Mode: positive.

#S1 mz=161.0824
intense [30-100%]: 93.045 [C5H5N2+], 120.056 [C6H6N3+], 161.082 [C8H9N4+ (precursor)]. moderate [5-30%]: 79.029 [C4H3N2+], 95.060 [C5H7N2+], 96.044, 111.055, 119.060 [C7H7N2+], 121.063 [C6H7N3+•], 134.071 [C7H8N3+].
Call: Ion formula C8H9N4+; adduct and structure open. Retention time: 0.0 min.

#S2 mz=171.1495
intense [30-100%]: 89.071 [C3H9N2O+], 171.149 [C9H19N2O+ (precursor)]. moderate [5-30%]: 83.086 [C6H11+], 88.953, 100.112 [C6H14N+], 125.023, 139.038. faint [0-5%]: 111.044.
Call: C9H19N2O+; most likely C9H18N2O as [M+H]+. No structure assigned. Retention time: 0.6 min.
Candidates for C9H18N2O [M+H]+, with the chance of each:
2-amino-N-cyclohexylpropanamide, CC(N)C(=O)NC1CCCCC1, p=4%
2-(methylamino)-N-(1-methylcyclopentyl)acetamide, CNCC(=O)NC1(C)CCCC1, p=4%
1-Cyclohexyl-3-ethylurea, CCNC(=O)NC1CCCCC1, p=4%
something else, p=88%

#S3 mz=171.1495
intense [30-100%]: 89.071 [C3H9N2O+], 171.149 [C9H19N2O+ (precursor)]. moderate [5-30%]: 83.086 [C6H11+], 88.953, 100.112 [C6H14N+].
Call: C9H19N2O+; most likely C9H18N2O as [M+H]+. No structure assigned. Retention time: 1.5 min.
Candidates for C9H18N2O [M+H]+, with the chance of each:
2-amino-N-cyclohexylpropanamide, CC(N)C(=O)NC1CCCCC1, p=4%
2-(methylamino)-N-(1-methylcyclopentyl)acetamide, CNCC(=O)NC1(C)CCCC1, p=4%
1-Cyclohexyl-3-ethylurea, CCNC(=O)NC1CCCCC1, p=4%
something else, p=88%

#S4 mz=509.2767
intense [30-100%]: 112.112 [C7H14N+], 129.139 [C7H17N2+], 509.276 [C28H37N4O5+ (precursor)]. moderate [5-30%]: 364.119 [C21H18NO5+], 435.194, 492.253. faint [0-5%]: 169.976, 335.935, 338.025.
Call: C28H37N4O5+; most likely C28H36N4O5 as [M+H]+. No structure assigned. Retention time: 1.4 min.

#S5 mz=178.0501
intense [30-100%]: 150.055 [C8H8NO2+], 178.050 [C9H8NO3+ (precursor)]. moderate [5-30%]: 95.049 [C6H7O+], 119.049 [C8H7O+], 122.060 [C7H8NO+], 135.031.
Call: Ion formula C9H8NO3+; adduct and structure open. Retention time: 1.1 min.

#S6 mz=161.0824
intense [30-100%]: 93.045 [C5H5N2+], 120.056 [C6H6N3+], 161.082 [C8H9N4+ (precursor)]. moderate [5-30%]: 79.029 [C4H3N2+], 95.060 [C5H7N2+], 96.044, 111.055, 119.060 [C7H7N2+], 121.063 [C6H7N3+•], 134.071 [C7H8N3+].
Call: Ion formula C8H9N4+; adduct and structure open. Retention time: 0.5 min.

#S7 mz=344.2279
intense [30-100%]: 89.060 [C4H9O2+], 133.086 [C6H13O3+]. moderate [5-30%]: 177.112 [C8H17O4+], 327.200 [C14H31O8+].
Call: C14H30O8, seen as [M+NH4]+; assigned to heptaethylene glycol, OCCOCCOCCOCCOCCOCCOCCO. Likely class: Organooxygen compounds. Retention time: 1.8 min.
Candidates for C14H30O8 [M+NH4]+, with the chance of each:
heptaethylene glycol, OCCOCCOCCOCCOCCOCCOCCO, p=95%
something else, p=5%

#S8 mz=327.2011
intense [30-100%]: 89.060 [C4H9O2+], 133.086 [C6H13O3+]. moderate [5-30%]: 177.113 [C8H17O4+], 327.200 [C14H31O8+ (precursor)].
Call: C14H30O8, seen as [M+H]+; assigned to heptaethylene glycol, OCCOCCOCCOCCOCCOCCOCCO. Retention time: 1.8 min.
Candidates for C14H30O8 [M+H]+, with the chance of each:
heptaethylene glycol, OCCOCCOCCOCCOCCOCCOCCO, p=97%
something else, p=3%

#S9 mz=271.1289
intense [30-100%]: 138.055 [C7H8NO2+], 166.050 [C8H8NO3+]. moderate [5-30%]: 110.060 [C6H8NO+], 194.045 [C9H8NO4+], 226.071 [C10H12NO5+].
Call: Ion formula probably C12H19N2O5+. Retention time: 1.9 min.
Candidates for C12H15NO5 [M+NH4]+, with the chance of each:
CCOC1Oc2cc(OC)ccc2N(OC)C1=O (in silico), p=11%
something else, p=89%

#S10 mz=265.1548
intense [30-100%]: 177.055 [C10H9O3+ feruloyl acylium], 265.154 [C14H21N2O3+ (precursor)]. moderate [5-30%]: 145.028 [C9H5O2+], 219.149 [C13H19N2O+].
Call: C14H20N2O3, seen as [M+H]+; assigned to Feruloylputrescine, COc1cc(C=CC(=O)NCCCCN)ccc1O. Retention time: 1.7 min.
Candidates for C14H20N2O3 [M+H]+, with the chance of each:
Feruloylputrescine, COc1cc(C=CC(=O)NCCCCN)ccc1O, p=96%
something else, p=4%

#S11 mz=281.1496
intense [30-100%]: 281.149 [C14H21N2O4+ (precursor)]. moderate [5-30%]: 134.060 [C8H8NO+], 235.144 [C13H19N2O2+]. faint [0-5%]: 83.050 [C5H7O+], 94.049 [C2H8NO3+], 102.134, 104.884, 117.912, 167.830.
Call: C14H21N2O4+; most likely C14H20N2O4 as [M+H]+. No structure assigned. Retention time: 0.6 min.

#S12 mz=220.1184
intense [30-100%]: 90.055 [C3H8NO2+], 184.097 [C9H14NO3+], 202.107 [C9H16NO4+], 220.118 [C9H18NO5+ (precursor)]. moderate [5-30%]: 85.065 [C5H9O+], 98.024 [C4H4NO2+], 116.034 [C4H6NO3+], 120.058, 124.076 [C7H10NO+], 142.086 [C7H12NO2+].
Call: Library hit: pantothenic acid; C9H17NO5; [M+H]+; CC(C)(CO)C(O)C(=O)NCCC(=O)O. Class: Organooxygen compounds. Retention time: 0.6 min.

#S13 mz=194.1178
intense [30-100%]: 135.044 [C8H7O2+], 194.118 [C11H16NO2+ (precursor)]. moderate [5-30%]: 166.050. faint [0-5%]: 107.049 [C7H7O+], 110.060 [C6H8NO+].
Call: Ion formula C11H16NO2+; adduct and structure open. Retention time: 1.9 min.

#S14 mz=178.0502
intense [30-100%]: 150.055 [C8H8NO2+], 178.050 [C9H8NO3+ (precursor)]. moderate [5-30%]: 91.054 [C7H7+], 95.049 [C6H7O+], 119.049 [C8H7O+], 122.060 [C7H8NO+], 135.032, 172.952.
Call: Ion formula C9H8NO3+; adduct and structure open. Retention time: 0.5 min.

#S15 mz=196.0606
intense [30-100%]: 150.055 [C8H8NO2+], 178.050 [C9H8NO3+], 196.061 [C9H10NO4+ (precursor)]. moderate [5-30%]: 126.972, 137.047, 139.063, 140.071 [C7H10NO2+], 149.962, 172.978, 190.925.
Call: C9H10NO4+; most likely C9H9NO4 as [M+H]+. No structure assigned. Retention time: 0.5 min.
Candidates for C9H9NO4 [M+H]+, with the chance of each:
2-Hydroxy-7-methoxy-2H-1,4-benzoxazin-3(4H)-one, COc1ccc2c(c1)OC(O)C(=O)N2, p=53%
something else, p=47%

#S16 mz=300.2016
intense [30-100%]: 89.060 [C4H9O2+], 133.086 [C6H13O3+], 283.175 [C12H27O7+]. moderate [5-30%]: 177.112.
Call: C12H26O7, seen as [M+NH4]+; assigned to Hexaethylene glycol, OCCOCCOCCOCCOCCOCCO. Likely class: Organooxygen compounds. Retention time: 1.5 min.
Candidates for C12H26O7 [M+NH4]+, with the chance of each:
Hexaethylene glycol, OCCOCCOCCOCCOCCOCCO, p=94%
something else, p=6%

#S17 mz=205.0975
intense [30-100%]: 146.060 [C9H8NO+], 188.071 [C11H10NO2+]. moderate [5-30%]: 118.065 [C8H8N+], 144.081 [C10H10N+], 159.092 [C10H11N2+]. faint [0-5%]: 132.081 [C9H10N+], 170.060 [C11H8NO+].
Call: C11H12N2O2, seen as [M+H]+. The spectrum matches Tryptophan, NC(Cc1c[nH]c2ccccc12)C(=O)O (MSI level 2). Could also be O=C(O)CNCc1c[nH]c2ccccc12. Class: Organoheterocyclic compounds / Indoles and derivatives. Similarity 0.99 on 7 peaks. Retention time: 1.1 min.

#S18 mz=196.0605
intense [30-100%]: 150.055 [C8H8NO2+], 178.050 [C9H8NO3+], 196.061 [C9H10NO4+ (precursor)]. moderate [5-30%]: 122.060 [C7H8NO+], 140.071 [C7H10NO2+]. faint [0-5%]: 95.049 [C6H7O+], 123.044 [C7H7O2+], 137.047, 139.063.
Call: C9H10NO4+; most likely C9H9NO4 as [M+H]+. No structure assigned. Retention time: 0.0 min.
Candidates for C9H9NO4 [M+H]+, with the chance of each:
2-Hydroxy-7-methoxy-2H-1,4-benzoxazin-3(4H)-one, COc1ccc2c(c1)OC(O)C(=O)N2, p=55%
something else, p=45%

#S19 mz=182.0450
intense [30-100%]: 164.034 [C8H6NO3+]. moderate [5-30%]: 80.050 [C5H6N+], 136.039 [C7H6NO2+]. faint [0-5%]: 108.044 [C6H6NO+].
Call: C8H8NO4+; most likely C8H7NO4 as [M+H]+. No structure assigned. Retention time: 1.7 min.
Candidates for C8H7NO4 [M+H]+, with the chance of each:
4-aminophthalic acid, Nc1ccc(C(=O)O)c(C(=O)O)c1, p=15%
DIBOA, O=C1C(O)Oc2ccccc2N1O, p=14%
something else, p=71%

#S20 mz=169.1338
intense [30-100%]: 152.107 [C9H14NO+], 169.134 [C9H17N2O+ (precursor)]. moderate [5-30%]: 124.076 [C7H10NO+], 124.112 [C8H14N+].
Call: Ion formula C9H17N2O+; adduct and structure open. Retention time: 1.2 min.

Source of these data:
Organism: Zea mays
Mass spectrometer: Q-Exactive
Preparation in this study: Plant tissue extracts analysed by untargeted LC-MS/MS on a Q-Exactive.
Material: root
Treatment: uninoculated control
Time: time point T4
Data set: Corn Time Laps II
Repository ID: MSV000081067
